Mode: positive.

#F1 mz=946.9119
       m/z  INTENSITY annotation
   946.908       9999 C61H120NO5+ (precursor)
   647.629       6830 C43H83O3+
   673.645       6274 C45H85O3+
   649.644       4152
   929.879       1133
   575.501       1036
   675.660        983 C45H87O3+
   603.527        757
   645.615        612 C43H81O3+
   369.349        391  C27H45+
Annotation: Ion formula C61H120NO5+; adduct and structure open. Likely class: Glycerolipids. Estimated probability 0.98. Observed at 714 s.

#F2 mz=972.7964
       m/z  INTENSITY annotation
   972.796       9999 C63H106NO6+ (precursor)
   625.518       1074 C41H69O4+
   651.531       1056 C43H71O4+
   627.531        550 C41H71O4+
   955.769        530 C63H103O6+ (loss of NH3)
   673.518        297 C45H69O4+
   699.526        232
   649.512        228
   653.544        203
   623.497        173
Annotation: Ion formula C63H106NO6+; adduct and structure open. Likely class: Glycerolipids. Estimated probability 0.99. Observed at 615 s.

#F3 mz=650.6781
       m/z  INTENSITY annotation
   650.676       9999 C43H88NO2+ (precursor)
   632.669       3293 C43H86NO+ (loss of H2O)
   282.316       1559 C19H40N+
   268.301        452 C18H38N+
   368.388        449 C24H50NO+
   300.329        288 C19H42NO+
   296.333        223 C20H42N+
   264.268        203 C18H34N+
   382.407        192
   354.372        136 C23H48NO+
Annotation: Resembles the [M+H]+ spectrum of Cer 42:0;O2 (m/z 652.6602); the precursor differs by +CH2 -O. (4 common, 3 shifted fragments) Ion C43H88NO2+, neutral C43H87NO2. The formula is firmer than the structure. Observed at 571 s.

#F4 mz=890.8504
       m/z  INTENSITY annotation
   890.842       9999
   591.568       8236 C39H75O3+
   593.583       3361 C39H77O3+
   617.583       3008 C41H77O3+
   589.549       1482
   873.818       1344
   603.529       1225
   645.614       1107
   619.597        735
   575.506        495
Annotation: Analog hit: TG 56:2 | [M+NH4]+ | delta -42.0106 | -C2H2O. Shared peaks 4, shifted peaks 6. Formula C57H108O5, [M+NH4]+. The formula is firmer than the structure. Observed at 679 s.

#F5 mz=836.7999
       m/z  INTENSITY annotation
   563.537       9999 C37H71O3+
   836.799       5595 C53H106NO5+ (precursor)
   537.521       5034 C35H69O3+
   819.774       1510
   577.516       1345
   551.500        626 C35H67O4+
   565.553        601 C37H73O3+
   591.569        533
   549.486        258
   535.507        221 C35H67O3+
Annotation: Lipid TG O-50:1 (C53H102O5, [M+NH4]+), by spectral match. Class: ether triacylglycerol. Observed at 664 s.

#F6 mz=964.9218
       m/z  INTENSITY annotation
   964.917       9999
   663.623       4419
   607.562       1820 C39H75O4+
   691.654       1321
   579.532        640 C37H71O4+
   551.501        280 C35H67O4+
Annotation: Level 4: C61H122NO6+. Observed at 715 s.

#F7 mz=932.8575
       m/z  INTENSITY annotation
   932.858       9999 C59H114NO6+ (precursor)
   633.580       3840 C41H77O4+
   603.532       1893 C39H71O4+
   631.564       1581 C41H75O4+
   605.548       1127 C39H73O4+
   659.592       1074
   635.592        870
   577.515        537
   575.502        463 C37H67O4+
   661.610        285 C43H81O4+
Annotation: Ion formula C59H114NO6+; adduct and structure open. Likely class: Glycerolipids. Estimated probability 1.00. Observed at 669 s.

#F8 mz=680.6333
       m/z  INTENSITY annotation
   383.367       9999  C28H47+
   680.631       3164 C46H82NO2+ (precursor)
   369.352       1686  C27H45+
   663.453        387
   381.349        268
   161.133        236
   243.210        217
Annotation: Ion formula C46H82NO2+; adduct and structure open. Likely class: Steroids and steroid derivatives. Estimated probability 0.92. Observed at 655 s.

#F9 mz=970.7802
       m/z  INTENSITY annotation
   970.780       9999 C63H104NO6+ (precursor)
   625.515       1617 C41H69O4+
   649.517       1302 C43H69O4+
   623.500        595 C41H67O4+
   953.752        528
   671.502        297 C45H67O4+
   651.535        294 C43H71O4+
   339.290        178 C21H39O3+
   647.502        168 C43H67O4+
   673.517        148 C45H69O4+
Annotation: Ion formula C63H104NO6+; adduct and structure open. Likely class: Glycerolipids. Estimated probability 0.99. Observed at 606 s.

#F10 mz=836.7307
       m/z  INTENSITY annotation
   836.725       9999
   537.449       2517 C33H61O5+
   563.465       2470 C35H63O5+
   591.493       2435
   549.483       1998
   819.701       1402
   523.469       1383 C33H63O4+
   565.481        561 C35H65O5+
   597.485        458
   515.411        360
Annotation: Formula only (level 4): ion C51H98NO7+; adduct uncertain. Observed at 557 s.

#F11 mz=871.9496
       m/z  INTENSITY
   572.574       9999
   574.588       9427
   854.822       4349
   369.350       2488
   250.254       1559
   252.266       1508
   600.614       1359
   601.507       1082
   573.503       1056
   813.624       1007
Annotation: Unassigned. Observed at 630 s.

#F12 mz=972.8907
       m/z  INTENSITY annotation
   972.885       9999
   673.607       2030
   675.621       1144
   603.534        782 C39H71O4+
   601.512        532
   913.817        501 C59H109O6+ (loss of C3H9N)
   575.499        281 C37H67O4+
   699.620        255
   914.818        231
   671.595        153 C44H79O4+
Annotation: The ion is best explained as C62H118NO6+. Observed at 679 s.

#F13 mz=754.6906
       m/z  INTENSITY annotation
   754.686       9999 C46H92NO6+ (precursor)
   509.454       4370 C32H61O4+
   481.422       4008 C30H57O4+
   495.439       3615 C31H59O4+
   537.485       2788 C34H65O4+
   467.408       1329 C29H55O4+
   565.512       1190
   523.469        793 C33H63O4+
   551.498        271
   453.396        198 C28H53O4+
Annotation: Ion formula C46H92NO6+; adduct and structure open. Likely class: Glycerolipids. Estimated probability 1.00. Observed at 594 s.

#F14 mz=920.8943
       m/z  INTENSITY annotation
   920.890       9999
   647.630       9189 C43H83O3+
   621.615       6894 C41H81O3+
   903.866       1637
   577.513       1588
   675.663       1438 C45H87O3+
   369.351        978
   649.642        942
   619.600        788
   549.490        347
Annotation: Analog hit: TG O-50:1 | [M+NH4]+ | delta +84.0939 | +C6H12. (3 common, 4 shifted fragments) Formula C59H114O5, [M+NH4]+. The link is tentative. Observed at 712 s.

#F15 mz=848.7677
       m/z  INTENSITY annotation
   575.498       9999
   549.483       8871
   551.499       6201
   577.513       6083
   603.530       5244
   848.761       4772
   831.738       1407 C53H99O6+ (loss of NH3)
   547.470       1183 C35H63O4+
   846.040        590
   313.274        541 C19H37O3+
Annotation: Precursor ion composition C53H102NO6+; no structure assigned. Observed at 625 s.

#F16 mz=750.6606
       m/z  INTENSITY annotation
   750.653       9999
   453.392       1715 C28H53O4+
   491.408       1169 C31H55O4+
   561.487        922 C36H65O4+
   477.392        817 C30H53O4+
   451.374        777
   575.497        638
   479.407        627 C30H55O4+
   563.504        514 C36H67O4+
   505.423        481 C32H57O4+
Annotation: Formula only (level 4): ion C46H88NO6+; adduct uncertain. Observed at 568 s.

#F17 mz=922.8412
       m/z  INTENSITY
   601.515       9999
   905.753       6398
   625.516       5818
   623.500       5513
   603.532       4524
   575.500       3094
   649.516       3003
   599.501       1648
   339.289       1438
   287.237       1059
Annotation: Not annotated. Observed at 615 s.

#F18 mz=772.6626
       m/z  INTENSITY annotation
   397.330       9999 C24H45O4+
   341.304       8642 C21H41O3+
   737.626       7783 C45H85O7+ (loss of H2O + NH3)
   607.563       2598 C39H75O4+
   755.634       2500 C45H87O8+ (loss of NH3)
   184.073       2452
   471.364       1323
   359.315       1031 C21H43O4+
   453.355        712
   712.601        310
Annotation: Likely formula C45H86O8 ([M+NH4]+, ion C45H90NO8+). Likely class: Glycerolipids. Estimated probability 0.95. Observed at 519 s.

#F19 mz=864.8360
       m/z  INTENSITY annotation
   591.568       9999 C39H75O3+
   565.552       7563 C37H73O3+
   864.831       5888 C55H110NO5+ (precursor)
   563.536       2568 C37H71O3+
   577.513       2235
   847.801       2055
   579.532        588 C37H71O4+
   593.584        439 C39H77O3+
   605.552        395
   619.598        300
Annotation: Ion formula C55H110NO5+; adduct and structure open. Likely class: Glycerolipids. Estimated probability 0.99. Observed at 676 s.

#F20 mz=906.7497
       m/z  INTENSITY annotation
   906.751       9999 C58H100NO6+ (precursor)
   561.482       1232
   585.484       1030 C38H65O4+
   888.815        678
   824.681        636 C52H90NO6+ (loss of C6H10)
   889.728        632 C58H97O6+ (loss of NH3)
   587.502        446 C38H67O4+
   609.484        445 C40H65O4+
   647.503        305 C43H67O4+
   611.502        259 C40H67O4+
Annotation: Ion formula C58H100NO6+; adduct and structure open. Likely class: Glycerolipids. Estimated probability 0.99. Observed at 600 s.

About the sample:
Organism: Homo sapiens
Study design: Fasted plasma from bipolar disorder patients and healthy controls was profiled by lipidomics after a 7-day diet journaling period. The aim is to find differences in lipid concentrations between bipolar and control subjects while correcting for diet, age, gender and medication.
Material: fasted plasma
Clinical group: bipolar disorder (type I)
Method: positive mode QTOF
Study: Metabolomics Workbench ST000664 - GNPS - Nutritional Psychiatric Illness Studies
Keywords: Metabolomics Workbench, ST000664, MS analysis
